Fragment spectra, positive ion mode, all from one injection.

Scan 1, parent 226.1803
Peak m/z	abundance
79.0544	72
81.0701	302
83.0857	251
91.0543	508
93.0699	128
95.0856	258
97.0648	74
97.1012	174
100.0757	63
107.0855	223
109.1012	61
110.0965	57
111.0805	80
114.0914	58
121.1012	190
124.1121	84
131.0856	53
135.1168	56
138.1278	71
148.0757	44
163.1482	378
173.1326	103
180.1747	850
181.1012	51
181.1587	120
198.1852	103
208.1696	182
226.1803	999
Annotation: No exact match. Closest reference: Brassylic acid, O=C(O)CCCCCCCCCCCC(=O)O ([M+H-H2O]+ 227.1642), shifted by -0.9840 (+HN -O). 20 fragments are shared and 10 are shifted. Ion formula C13H24NO2+. Likely change: O replaced by NH (such as acid to amide). The link is tentative. RT = 9.2 min.
Assigned peaks: 79.0544 C6H7+ | 81.0701 C6H9+ | 83.0857 C6H11+ | 91.0543 C7H7+ | 93.0699 C7H9+ | 95.0856 C7H11+ | 97.0648 C6H9O+ | 97.1012 C7H13+ | 100.0757 C5H10NO+ | 107.0855 C8H11+ | 109.1012 C8H13+ | 110.0965 C7H12N+ | 111.0805 C7H11O+ | 114.0914 C6H12NO+ | 121.1012 C9H13+ | 124.1121 C8H14N+ | 131.0856 C10H11+ (loss of C3H13NO2) | 135.1168 C10H15+ (loss of C3H9NO2) | 138.1278 C9H16N+ (loss of C4H8O2) | 163.1482 C12H19+ (loss of CH5NO2) | 173.1326 C13H17+ (loss of 2 H2O + NH3) | 180.1747 C12H22N+ (loss of CH2O2) | 181.1587 C12H21O+ (loss of CH3NO) | 208.1696 C13H22NO+ (loss of H2O) | 226.1803 C13H24NO2+ (precursor)

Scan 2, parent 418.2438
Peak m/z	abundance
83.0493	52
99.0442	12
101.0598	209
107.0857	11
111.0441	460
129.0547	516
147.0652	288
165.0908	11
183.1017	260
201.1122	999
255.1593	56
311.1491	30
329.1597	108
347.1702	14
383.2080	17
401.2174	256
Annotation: Tentative: (AA-BD)2 cylic (C20H32O8, [M+NH4]+), O=C1CCCCC(=O)OCCCCOC(=O)CCCCC(=O)OCCCCO1, or a close isomer. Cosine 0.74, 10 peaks. RT = 9.1 min.
Assigned peaks: 83.0493 C5H7O+ | 101.0598 C5H9O2+ | 111.0441 C6H7O2+ | 129.0547 C6H9O3+ | 147.0652 C6H11O4+ | 183.1017 C10H15O3+ | 201.1122 C10H17O4+ | 255.1593 C14H23O4+ | 401.2174 C20H33O8+ (loss of NH3)

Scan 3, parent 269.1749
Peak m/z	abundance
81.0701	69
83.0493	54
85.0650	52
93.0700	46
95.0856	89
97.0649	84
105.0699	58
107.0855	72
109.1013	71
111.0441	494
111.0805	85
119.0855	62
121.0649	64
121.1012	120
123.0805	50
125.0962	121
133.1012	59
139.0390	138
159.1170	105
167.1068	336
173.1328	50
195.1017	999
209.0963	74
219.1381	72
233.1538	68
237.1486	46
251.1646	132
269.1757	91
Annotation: The ion is C15H25O4+. Estimated probability 1.00. RT = 8.9 min.
Assigned peaks: 81.0701 C6H9+ | 83.0493 C5H7O+ | 85.0650 C5H9O+ | 93.0700 C7H9+ | 95.0856 C7H11+ | 97.0649 C6H9O+ | 105.0699 C8H9+ | 107.0855 C8H11+ | 109.1013 C8H13+ | 111.0441 C6H7O2+ | 111.0805 C7H11O+ | 119.0855 C9H11+ | 121.0649 C8H9O+ | 121.1012 C9H13+ | 123.0805 C8H11O+ | 125.0962 C8H13O+ | 133.1012 C10H13+ | 139.0390 C7H7O3+ | 159.1170 C12H15+ | 167.1068 C10H15O2+ | 173.1328 C13H17+ (loss of C2H8O4) | 195.1017 C11H15O3+ (loss of C4H10O) | 219.1381 C14H19O2+ (loss of CH6O2) | 233.1538 C15H21O2+ (loss of 2 H2O) | 237.1486 C14H21O3+ (loss of CH4O) | 251.1646 C15H23O3+ (loss of H2O) | 269.1757 C15H25O4+ (precursor)

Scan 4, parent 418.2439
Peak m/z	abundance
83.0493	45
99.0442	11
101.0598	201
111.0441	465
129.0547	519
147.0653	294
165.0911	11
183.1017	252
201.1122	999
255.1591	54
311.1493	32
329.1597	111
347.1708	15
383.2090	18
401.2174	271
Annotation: Formula C20H32O8, ion [M+NH4]+. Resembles (AA-BD)2 cylic (O=C1CCCCC(=O)OCCCCOC(=O)CCCCC(=O)OCCCCO1) but not peak for peak; possibly an isomer. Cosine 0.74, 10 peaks. RT = 9.0 min.
Assigned peaks: 83.0493 C5H7O+ | 101.0598 C5H9O2+ | 111.0441 C6H7O2+ | 129.0547 C6H9O3+ | 147.0653 C6H11O4+ | 183.1017 C10H15O3+ | 201.1122 C10H17O4+ | 255.1591 C14H23O4+ | 401.2174 C20H33O8+ (loss of NH3)

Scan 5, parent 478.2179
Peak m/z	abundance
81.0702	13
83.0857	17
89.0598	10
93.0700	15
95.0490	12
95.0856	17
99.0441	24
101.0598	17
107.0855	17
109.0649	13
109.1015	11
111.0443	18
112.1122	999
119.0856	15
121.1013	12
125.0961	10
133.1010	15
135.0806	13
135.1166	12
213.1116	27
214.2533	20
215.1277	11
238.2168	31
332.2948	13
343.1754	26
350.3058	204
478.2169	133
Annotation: Unassigned. RT = 9.0 min

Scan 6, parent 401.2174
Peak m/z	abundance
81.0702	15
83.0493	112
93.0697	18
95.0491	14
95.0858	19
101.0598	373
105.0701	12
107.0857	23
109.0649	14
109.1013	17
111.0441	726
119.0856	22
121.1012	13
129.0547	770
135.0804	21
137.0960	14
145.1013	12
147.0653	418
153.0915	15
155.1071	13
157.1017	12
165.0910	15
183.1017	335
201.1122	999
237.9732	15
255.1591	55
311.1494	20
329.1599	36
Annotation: The ion is C20H33O8+. Class: Carboxylic acids and derivatives. Estimated probability 1.00. RT = 8.9 min.
Assigned peaks: 83.0493 C5H7O+ | 101.0598 C5H9O2+ | 111.0441 C6H7O2+ | 129.0547 C6H9O3+ | 147.0653 C6H11O4+ | 183.1017 C10H15O3+ | 201.1122 C10H17O4+ | 255.1591 C14H23O4+

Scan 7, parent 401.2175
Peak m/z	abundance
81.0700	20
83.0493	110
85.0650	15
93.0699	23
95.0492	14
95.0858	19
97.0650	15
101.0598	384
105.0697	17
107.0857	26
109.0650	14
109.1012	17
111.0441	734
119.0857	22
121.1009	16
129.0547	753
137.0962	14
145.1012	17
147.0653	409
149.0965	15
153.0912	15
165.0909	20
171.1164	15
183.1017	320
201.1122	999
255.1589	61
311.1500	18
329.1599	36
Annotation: The ion is C20H33O8+. Class: Carboxylic acids and derivatives. Estimated probability 1.00. RT = 8.7 min.
Assigned peaks: 83.0493 C5H7O+ | 101.0598 C5H9O2+ | 111.0441 C6H7O2+ | 129.0547 C6H9O3+ | 147.0653 C6H11O4+ | 183.1017 C10H15O3+ | 201.1122 C10H17O4+ | 255.1589 C14H23O4+

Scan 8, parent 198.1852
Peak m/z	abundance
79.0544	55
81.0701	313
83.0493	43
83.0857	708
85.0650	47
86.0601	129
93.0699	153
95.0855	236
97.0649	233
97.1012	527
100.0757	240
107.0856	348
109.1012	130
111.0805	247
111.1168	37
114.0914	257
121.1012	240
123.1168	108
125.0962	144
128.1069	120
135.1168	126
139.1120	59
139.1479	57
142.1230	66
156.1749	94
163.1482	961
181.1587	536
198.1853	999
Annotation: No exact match. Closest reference: 3-hydroxylauric acid, CCCCCCCCCC(O)CC(=O)O ([M+H-H2O]+ 199.1693), shifted by -0.9840 (+HN -O). 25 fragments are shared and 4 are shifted. That gives C12H24NO+. Likely change: O replaced by NH (such as acid to amide). RT = 9.2 min.
Assigned peaks: 79.0544 C6H7+ | 81.0701 C6H9+ | 83.0493 C5H7O+ | 83.0857 C6H11+ | 85.0650 C5H9O+ | 86.0601 C4H8NO+ | 93.0699 C7H9+ | 95.0855 C7H11+ | 97.0649 C6H9O+ | 97.1012 C7H13+ | 100.0757 C5H10NO+ (loss of C7H14) | 107.0856 C8H11+ (loss of C4H13NO) | 109.1012 C8H13+ (loss of C4H11NO) | 111.0805 C7H11O+ (loss of C5H13N) | 111.1168 C8H15+ (loss of C4H9NO) | 114.0914 C6H12NO+ (loss of C6H12) | 121.1012 C9H13+ (loss of C3H11NO) | 123.1168 C9H15+ (loss of C3H9NO) | 125.0962 C8H13O+ (loss of C4H11N) | 128.1069 C7H14NO+ (loss of C5H10) | 135.1168 C10H15+ (loss of C2H9NO) | 139.1120 C9H15O+ (loss of C3H9N) | 139.1479 C10H19+ (loss of C2H5NO) | 142.1230 C8H16NO+ (loss of C4H8) | 163.1482 C12H19+ (loss of H2O + NH3) | 181.1587 C12H21O+ (loss of NH3) | 198.1853 C12H24NO+ (precursor)

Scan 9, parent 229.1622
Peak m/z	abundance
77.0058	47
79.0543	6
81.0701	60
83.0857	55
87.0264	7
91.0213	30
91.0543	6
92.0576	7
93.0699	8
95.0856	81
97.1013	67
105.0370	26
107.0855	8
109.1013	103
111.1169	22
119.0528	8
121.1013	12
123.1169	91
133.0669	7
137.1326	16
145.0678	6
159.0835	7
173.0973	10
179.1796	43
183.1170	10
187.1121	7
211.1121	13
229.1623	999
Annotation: Likely formula C13H24OS ([M+H]+, ion C13H25OS+). Estimated probability 0.90. RT = 9.1 min.
Assigned peaks: 77.0058 C2H5OS+ | 79.0543 C6H7+ | 81.0701 C6H9+ | 83.0857 C6H11+ | 87.0264 C4H7S+ | 91.0213 C3H7OS+ | 91.0543 C7H7+ | 93.0699 C7H9+ | 95.0856 C7H11+ | 97.1013 C7H13+ | 105.0370 C4H9OS+ | 107.0855 C8H11+ | 109.1013 C8H13+ | 111.1169 C8H15+ | 119.0528 C5H11OS+ | 121.1013 C9H13+ | 123.1169 C9H15+ | 137.1326 C10H17+ (loss of C3H8OS) | 145.0678 C7H13OS+ (loss of C6H12) | 159.0835 C8H15OS+ (loss of C5H10) | 179.1796 C13H23+ (loss of H2OS) | 229.1623 C13H25OS+ (precursor)

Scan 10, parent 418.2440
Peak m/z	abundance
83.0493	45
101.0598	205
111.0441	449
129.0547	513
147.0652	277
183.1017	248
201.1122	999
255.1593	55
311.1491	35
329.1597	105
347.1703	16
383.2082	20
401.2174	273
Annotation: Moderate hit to (AA-BD)2 cylic, O=C1CCCCC(=O)OCCCCOC(=O)CCCCC(=O)OCCCCO1; C20H32O8 as [M+NH4]+. The formula is firmer than the structure. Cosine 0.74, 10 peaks. RT = 8.8 min.
Assigned peaks: 83.0493 C5H7O+ | 101.0598 C5H9O2+ | 111.0441 C6H7O2+ | 129.0547 C6H9O3+ | 147.0652 C6H11O4+ | 183.1017 C10H15O3+ | 201.1122 C10H17O4+ | 255.1593 C14H23O4+ | 401.2174 C20H33O8+ (loss of NH3)

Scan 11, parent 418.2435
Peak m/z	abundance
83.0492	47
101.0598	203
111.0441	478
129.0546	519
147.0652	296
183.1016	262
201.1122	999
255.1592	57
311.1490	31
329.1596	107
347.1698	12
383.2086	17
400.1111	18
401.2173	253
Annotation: Formula C20H32O8, ion [M+NH4]+. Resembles (AA-BD)2 cylic (O=C1CCCCC(=O)OCCCCOC(=O)CCCCC(=O)OCCCCO1) but not peak for peak; possibly an isomer. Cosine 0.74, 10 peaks. RT = 9.2 min.
Assigned peaks: 83.0492 C5H7O+ | 101.0598 C5H9O2+ | 111.0441 C6H7O2+ | 129.0546 C6H9O3+ | 147.0652 C6H11O4+ | 183.1016 C10H15O3+ | 201.1122 C10H17O4+ | 255.1592 C14H23O4+ | 401.2173 C20H33O8+ (loss of NH3)

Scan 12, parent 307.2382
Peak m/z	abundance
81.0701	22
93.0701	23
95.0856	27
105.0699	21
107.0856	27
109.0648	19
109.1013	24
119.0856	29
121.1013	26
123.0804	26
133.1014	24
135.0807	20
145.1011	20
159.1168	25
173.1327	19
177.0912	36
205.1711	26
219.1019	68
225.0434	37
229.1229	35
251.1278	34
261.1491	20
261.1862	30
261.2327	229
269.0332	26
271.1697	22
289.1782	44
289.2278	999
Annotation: Unknown. RT = 9.0 min

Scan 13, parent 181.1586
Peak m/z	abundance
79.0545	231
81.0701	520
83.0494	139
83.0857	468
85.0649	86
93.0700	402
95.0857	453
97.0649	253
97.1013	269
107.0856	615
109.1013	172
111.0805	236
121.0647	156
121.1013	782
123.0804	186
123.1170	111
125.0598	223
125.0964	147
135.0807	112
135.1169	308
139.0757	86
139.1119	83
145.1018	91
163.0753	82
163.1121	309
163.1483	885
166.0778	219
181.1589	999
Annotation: The ion is C12H21O+. Estimated probability 1.00. Co-elutes with scan 8, which gives this ion as a fragment: possibly formed in the source. RT = 9.2 min.
Assigned peaks: 79.0545 C6H7+ | 81.0701 C6H9+ | 83.0494 C5H7O+ (loss of C7H14) | 83.0857 C6H11+ (loss of C6H10O) | 85.0649 C5H9O+ (loss of C7H12) | 93.0700 C7H9+ (loss of C5H12O) | 95.0857 C7H11+ (loss of C5H10O) | 97.0649 C6H9O+ (loss of C6H12) | 97.1013 C7H13+ (loss of C5H8O) | 107.0856 C8H11+ (loss of C4H10O) | 109.1013 C8H13+ (loss of C4H8O) | 111.0805 C7H11O+ (loss of C5H10) | 121.1013 C9H13+ (loss of C3H8O) | 123.0804 C8H11O+ (loss of C4H10) | 123.1170 C9H15+ (loss of C3H6O) | 125.0964 C8H13O+ (loss of C4H8) | 135.1169 C10H15+ (loss of C2H6O) | 139.1119 C9H15O+ (loss of C3H6) | 163.1483 C12H19+ (loss of H2O) | 181.1589 C12H21O+ (precursor)

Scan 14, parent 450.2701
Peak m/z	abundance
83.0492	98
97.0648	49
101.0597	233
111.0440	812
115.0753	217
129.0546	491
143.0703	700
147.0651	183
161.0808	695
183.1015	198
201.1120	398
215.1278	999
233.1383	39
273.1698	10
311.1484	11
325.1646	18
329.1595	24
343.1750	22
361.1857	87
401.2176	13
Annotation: Likely formula C21H36O9 ([M+NH4]+, ion C21H40NO9+). Estimated probability 0.98. RT = 8.8 min.
Assigned peaks: 83.0492 C5H7O+ | 97.0648 C6H9O+ | 101.0597 C5H9O2+ | 111.0440 C6H7O2+ | 115.0753 C6H11O2+ | 129.0546 C6H9O3+ | 143.0703 C7H11O3+ | 147.0651 C6H11O4+ | 161.0808 C7H13O4+ | 183.1015 C10H15O3+ | 201.1120 C10H17O4+ | 215.1278 C11H19O4+ | 361.1857 C17H29O8+ (loss of C4H11NO)

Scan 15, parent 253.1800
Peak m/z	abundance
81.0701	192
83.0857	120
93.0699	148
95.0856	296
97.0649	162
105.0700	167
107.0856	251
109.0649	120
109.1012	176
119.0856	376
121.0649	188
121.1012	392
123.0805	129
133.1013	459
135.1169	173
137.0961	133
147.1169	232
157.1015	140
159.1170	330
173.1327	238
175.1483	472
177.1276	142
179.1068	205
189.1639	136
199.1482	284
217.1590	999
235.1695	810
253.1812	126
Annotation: The ion is C15H25O3+. Estimated probability 1.00. RT = 8.8 min.
Assigned peaks: 81.0701 C6H9+ | 83.0857 C6H11+ | 93.0699 C7H9+ | 95.0856 C7H11+ | 97.0649 C6H9O+ | 105.0700 C8H9+ | 107.0856 C8H11+ | 109.0649 C7H9O+ | 109.1012 C8H13+ | 119.0856 C9H11+ | 121.0649 C8H9O+ | 121.1012 C9H13+ | 123.0805 C8H11O+ | 133.1013 C10H13+ | 135.1169 C10H15+ | 137.0961 C9H13O+ | 147.1169 C11H15+ | 157.1015 C12H13+ (loss of C3H12O3) | 159.1170 C12H15+ (loss of C3H10O3) | 173.1327 C13H17+ (loss of C2H8O3) | 175.1483 C13H19+ (loss of C2H6O3) | 177.1276 C12H17O+ (loss of C3H8O2) | 179.1068 C11H15O2+ (loss of C4H10O) | 189.1639 C14H21+ (loss of CH2O2 + H2O) | 199.1482 C15H19+ (loss of 3 H2O) | 217.1590 C15H21O+ (loss of 2 H2O) | 235.1695 C15H23O2+ (loss of H2O) | 253.1812 C15H25O3+ (precursor)

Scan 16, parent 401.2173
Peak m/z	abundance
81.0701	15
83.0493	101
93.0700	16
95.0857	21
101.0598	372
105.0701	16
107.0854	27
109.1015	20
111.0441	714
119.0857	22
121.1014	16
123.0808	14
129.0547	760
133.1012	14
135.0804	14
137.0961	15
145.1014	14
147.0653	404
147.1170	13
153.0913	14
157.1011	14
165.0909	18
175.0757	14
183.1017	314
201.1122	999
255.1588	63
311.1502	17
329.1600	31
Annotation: The ion is C20H33O8+. Class: Carboxylic acids and derivatives. Estimated probability 1.00. RT = 9.1 min.
Assigned peaks: 83.0493 C5H7O+ | 101.0598 C5H9O2+ | 111.0441 C6H7O2+ | 129.0547 C6H9O3+ | 147.0653 C6H11O4+ | 183.1017 C10H15O3+ | 201.1122 C10H17O4+ | 255.1588 C14H23O4+

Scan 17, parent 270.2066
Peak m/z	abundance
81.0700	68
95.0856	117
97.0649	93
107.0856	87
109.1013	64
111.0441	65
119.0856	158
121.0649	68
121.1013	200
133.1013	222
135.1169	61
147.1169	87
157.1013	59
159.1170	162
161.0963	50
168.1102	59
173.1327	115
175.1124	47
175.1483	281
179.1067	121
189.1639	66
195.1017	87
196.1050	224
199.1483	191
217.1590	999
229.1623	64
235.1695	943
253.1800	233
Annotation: Likely formula C15H24O3 ([M+NH4]+, ion C15H28NO3+). Estimated probability 0.99. RT = 8.8 min.
Assigned peaks: 81.0700 C6H9+ | 95.0856 C7H11+ | 97.0649 C6H9O+ | 107.0856 C8H11+ | 109.1013 C8H13+ | 111.0441 C6H7O2+ | 119.0856 C9H11+ | 121.0649 C8H9O+ | 121.1013 C9H13+ | 133.1013 C10H13+ | 135.1169 C10H15+ | 147.1169 C11H15+ | 157.1013 C12H13+ | 159.1170 C12H15+ | 173.1327 C13H17+ (loss of C2H11NO3) | 175.1124 C12H15O+ (loss of C3H13NO2) | 175.1483 C13H19+ (loss of C2H9NO3) | 189.1639 C14H21+ (loss of CH7NO3) | 199.1483 C15H19+ (loss of H9NO3) | 217.1590 C15H21O+ (loss of 2 H2O + NH3) | 235.1695 C15H23O2+ (loss of H2O + NH3) | 253.1800 C15H25O3+ (loss of NH3)

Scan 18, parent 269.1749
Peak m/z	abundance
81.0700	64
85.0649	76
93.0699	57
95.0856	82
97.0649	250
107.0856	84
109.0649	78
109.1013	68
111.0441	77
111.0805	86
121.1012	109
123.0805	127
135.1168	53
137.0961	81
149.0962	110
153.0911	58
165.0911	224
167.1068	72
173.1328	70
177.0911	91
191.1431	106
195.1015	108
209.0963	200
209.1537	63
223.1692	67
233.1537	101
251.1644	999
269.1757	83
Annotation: The ion is C15H25O4+. Estimated probability 0.99. RT = 9.0 min.
Assigned peaks: 81.0700 C6H9+ | 85.0649 C5H9O+ | 93.0699 C7H9+ | 95.0856 C7H11+ | 97.0649 C6H9O+ | 107.0856 C8H11+ | 109.0649 C7H9O+ | 109.1013 C8H13+ | 111.0441 C6H7O2+ | 111.0805 C7H11O+ | 121.1012 C9H13+ | 123.0805 C8H11O+ | 135.1168 C10H15+ | 137.0961 C9H13O+ | 149.0962 C10H13O+ | 153.0911 C9H13O2+ | 165.0911 C10H13O2+ | 167.1068 C10H15O2+ | 173.1328 C13H17+ (loss of C2H8O4) | 191.1431 C13H19O+ (loss of C2H6O3) | 195.1015 C11H15O3+ (loss of C4H10O) | 209.1537 C13H21O2+ (loss of C2H4O2) | 223.1692 C14H23O2+ (loss of CH2O2) | 233.1537 C15H21O2+ (loss of 2 H2O) | 251.1644 C15H23O3+ (loss of H2O) | 269.1757 C15H25O4+ (precursor)

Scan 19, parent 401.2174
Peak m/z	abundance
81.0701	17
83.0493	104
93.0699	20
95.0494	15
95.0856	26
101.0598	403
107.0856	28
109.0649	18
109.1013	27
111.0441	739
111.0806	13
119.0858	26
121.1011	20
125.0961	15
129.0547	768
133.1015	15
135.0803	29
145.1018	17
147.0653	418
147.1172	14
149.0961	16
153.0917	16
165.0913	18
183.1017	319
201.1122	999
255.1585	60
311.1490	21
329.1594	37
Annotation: The ion is C20H33O8+. Class: Carboxylic acids and derivatives. Estimated probability 1.00. RT = 9.0 min.
Assigned peaks: 83.0493 C5H7O+ | 101.0598 C5H9O2+ | 111.0441 C6H7O2+ | 129.0547 C6H9O3+ | 147.0653 C6H11O4+ | 183.1017 C10H15O3+ | 201.1122 C10H17O4+ | 255.1585 C14H23O4+

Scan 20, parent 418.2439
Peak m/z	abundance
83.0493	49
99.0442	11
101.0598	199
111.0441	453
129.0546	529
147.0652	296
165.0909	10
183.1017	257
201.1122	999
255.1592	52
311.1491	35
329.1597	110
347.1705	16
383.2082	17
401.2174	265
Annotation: C20H32O8, [M+NH4]+: (AA-BD)2 cylic or an isomer (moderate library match). O=C1CCCCC(=O)OCCCCOC(=O)CCCCC(=O)OCCCCO1. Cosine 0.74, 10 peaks. RT = 8.9 min.
Assigned peaks: 83.0493 C5H7O+ | 101.0598 C5H9O2+ | 111.0441 C6H7O2+ | 129.0546 C6H9O3+ | 147.0652 C6H11O4+ | 183.1017 C10H15O3+ | 201.1122 C10H17O4+ | 255.1592 C14H23O4+ | 401.2174 C20H33O8+ (loss of NH3)

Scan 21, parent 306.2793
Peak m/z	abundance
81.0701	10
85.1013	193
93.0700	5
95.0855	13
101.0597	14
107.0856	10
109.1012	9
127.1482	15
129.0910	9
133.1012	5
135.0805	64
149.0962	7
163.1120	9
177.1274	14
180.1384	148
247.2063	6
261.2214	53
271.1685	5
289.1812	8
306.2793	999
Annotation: Likely formula C20H35NO ([M+H]+, ion C20H36NO+). Class: Benzene and substituted derivatives. Estimated probability 0.80. RT = 9.2 min.
Assigned peaks: 81.0701 C6H9+ | 85.1013 C6H13+ | 95.0855 C7H11+ | 107.0856 C8H11+ | 109.1012 C8H13+ | 127.1482 C9H19+ | 135.0805 C9H11O+ | 163.1120 C11H15O+ | 177.1274 C12H17O+ | 180.1384 C11H18NO+ | 261.2214 C18H29O+ (loss of C2H7N) | 306.2793 C20H36NO+ (precursor)

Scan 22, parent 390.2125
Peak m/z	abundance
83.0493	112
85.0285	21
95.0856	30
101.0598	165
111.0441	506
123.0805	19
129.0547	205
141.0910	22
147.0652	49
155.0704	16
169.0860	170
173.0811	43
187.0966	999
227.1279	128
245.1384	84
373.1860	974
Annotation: The ion is C18H32NO8+. Class: Carboxylic acids and derivatives. Estimated probability 1.00. RT = 9.1 min.
Assigned peaks: 83.0493 C5H7O+ | 101.0598 C5H9O2+ | 111.0441 C6H7O2+ | 129.0547 C6H9O3+ | 147.0652 C6H11O4+ | 169.0860 C9H13O3+ | 173.0811 C8H13O4+ | 187.0966 C9H15O4+ | 227.1279 C12H19O4+ | 245.1384 C12H21O5+ | 373.1860 C18H29O8+ (loss of NH3)

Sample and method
Source given for the study: environmental samples
Instrument: Q Exactive
Study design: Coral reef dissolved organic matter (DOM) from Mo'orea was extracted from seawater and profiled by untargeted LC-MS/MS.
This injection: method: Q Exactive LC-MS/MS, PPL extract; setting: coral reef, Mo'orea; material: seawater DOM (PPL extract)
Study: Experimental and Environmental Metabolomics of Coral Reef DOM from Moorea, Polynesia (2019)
